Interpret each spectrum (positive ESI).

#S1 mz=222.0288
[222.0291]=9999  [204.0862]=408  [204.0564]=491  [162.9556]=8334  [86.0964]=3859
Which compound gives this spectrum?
[M+K]+ of C5H14NO4P: Phosphocholine, C[N+](C)(C)CCOP(=O)([O-])O. RT 88 s.
Ranked candidates for C5H14NO4P [M+K]+: Phosphocholine, C[N+](C)(C)CCOP(=O)([O-])O, p=0.91 | other, p=0.09
Annotated peaks: 222.0291: C5H14KNO4P+ precursor | 162.9556: C2H5KO4P+ (C3H9N lost) | 86.0964: C5H12N+

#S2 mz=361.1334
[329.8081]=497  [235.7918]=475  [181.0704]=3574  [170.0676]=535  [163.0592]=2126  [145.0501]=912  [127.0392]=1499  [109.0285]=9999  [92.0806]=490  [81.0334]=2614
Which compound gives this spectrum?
Composition C12H25O12+; not identified further. RT 90 s.
Ranked candidates for C6H12O6 [2M+H]+: myo-Inositol, OC1C(O)C(O)C(O)C(O)C1O, p=0.30 | other, p=0.70
Annotated peaks: 181.0704: C6H13O6+ | 163.0592: C6H11O5+ | 145.0501: C6H9O4+ | 127.0392: C6H7O3+ | 109.0285: C6H5O2+ | 81.0334: C5H5O+

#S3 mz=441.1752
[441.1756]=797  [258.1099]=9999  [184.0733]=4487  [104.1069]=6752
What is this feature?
No confident match or formula. RT 93 s.

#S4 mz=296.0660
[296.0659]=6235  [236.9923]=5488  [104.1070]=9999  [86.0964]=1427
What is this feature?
[M+K]+ of C8H20NO6P: Glycero-3-phosphocholine, C[N+](C)(C)CCOP(=O)([O-])OCC(O)CO. Class: Glycerophospholipids. RT 93 s.
Ranked candidates for C8H20NO6P [M+K]+: Glycero-3-phosphocholine, C[N+](C)(C)CCOP(=O)([O-])OCC(O)CO, p=0.95 | other, p=0.05
Annotated peaks: 296.0659: C8H20KNO6P+ precursor | 236.9923: C5H11KO6P+ from *CCOP(=O)([O-])OCC(O)CO | 104.1070: C5H14NO+ choline | 86.0964: C5H12N+

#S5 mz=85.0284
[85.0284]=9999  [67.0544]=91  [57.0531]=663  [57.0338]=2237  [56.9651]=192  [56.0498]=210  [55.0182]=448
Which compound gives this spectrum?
Composition C4H5O2+; not identified further. Possibly formed in the source. RT 94 s.
Annotated peaks: 85.0284: C4H5O2+ precursor | 57.0338: C3H5O+ (CO lost) | 55.0182: C3H3O+ (CH2O lost)

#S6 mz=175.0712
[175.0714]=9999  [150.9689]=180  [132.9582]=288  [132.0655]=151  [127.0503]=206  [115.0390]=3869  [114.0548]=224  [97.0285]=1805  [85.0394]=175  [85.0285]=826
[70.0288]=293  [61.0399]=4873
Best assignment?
Composition C6H11N2O4+; not identified further. RT 95 s.
Ranked candidates: [(3R,4S,5R)-3,4-dihydroxy-5-(hydroxymethyl)oxolan-2-yl]urea, NC(=O)NC1OC(CO)C(O)C1O as [M+H-H2O]+, p=0.30 | NC1=NC2OC(CO)C(O)C2O1 as [M+H]+, p=0.17 | NC1=NC2OCC(O)C(O)C2O1 as [M+H]+, p=0.08 | NC1=NC2OCC(O)(CO)C2O1 as [M+H]+, p=0.07 | O=C1NC2OC(CO)C(O)C2N1 as [M+H]+, p=0.03 | other, p=0.35
Annotated peaks: 175.0714: C6H11N2O4+ precursor | 127.0503: C5H7N2O2+ (CH4O2 lost) | 115.0390: C5H7O3+ (CH4N2O lost) | 114.0548: C5H8NO2+ (CH3NO2 lost) | 97.0285: C5H5O2+ (CH6N2O2 lost) | 85.0285: C4H5O2+ (C2H6N2O2 lost) | 70.0288: C3H4NO+

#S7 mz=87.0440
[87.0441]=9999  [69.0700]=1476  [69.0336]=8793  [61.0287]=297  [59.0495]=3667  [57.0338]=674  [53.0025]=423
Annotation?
Composition C4H7O2+; not identified further. RT 100 s.
Annotated peaks: 87.0441: C4H7O2+ precursor | 69.0336: C4H5O+ (H2O lost) | 59.0495: C3H7O+ (CO lost) | 57.0338: C3H5O+ (CH2O lost) | 53.0025: C3HO+ (CH6O lost)

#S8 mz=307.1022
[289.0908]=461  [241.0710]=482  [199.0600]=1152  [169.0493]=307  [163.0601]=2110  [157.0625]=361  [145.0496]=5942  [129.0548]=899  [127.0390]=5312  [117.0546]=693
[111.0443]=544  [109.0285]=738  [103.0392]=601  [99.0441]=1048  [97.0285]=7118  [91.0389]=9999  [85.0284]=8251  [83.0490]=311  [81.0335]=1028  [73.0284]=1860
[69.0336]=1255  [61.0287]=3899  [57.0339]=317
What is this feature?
Composition C12H19O9+; not identified further. RT 103 s.
Annotated peaks: 289.0908: C12H17O8+ (H2O lost) | 241.0710: C11H13O6+ (CH6O3 lost) | 199.0600: C9H11O5+ | 163.0601: C6H11O5+ | 145.0496: C6H9O4+ | 129.0548: C6H9O3+ | 127.0390: C6H7O3+ | 117.0546: C5H9O3+ | 111.0443: C6H7O2+ | 109.0285: C6H5O2+ | 103.0392: C4H7O3+ | 99.0441: C5H7O2+ | 97.0285: C5H5O2+ | 91.0389: C3H7O3+ | 85.0284: C4H5O2+ | 81.0335: C5H5O+ | 73.0284: C3H5O2+ | 69.0336: C4H5O+ | 61.0287: C2H5O2+

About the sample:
Source: Homo sapiens
Preparation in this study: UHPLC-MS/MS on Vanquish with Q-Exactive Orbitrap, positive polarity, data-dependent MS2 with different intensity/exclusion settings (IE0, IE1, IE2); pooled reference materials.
Material: breast milk
Method: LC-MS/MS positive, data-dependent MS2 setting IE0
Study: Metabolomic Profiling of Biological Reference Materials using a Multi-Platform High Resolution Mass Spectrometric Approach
Keywords: Metabolomics, Biofluid
MassIVE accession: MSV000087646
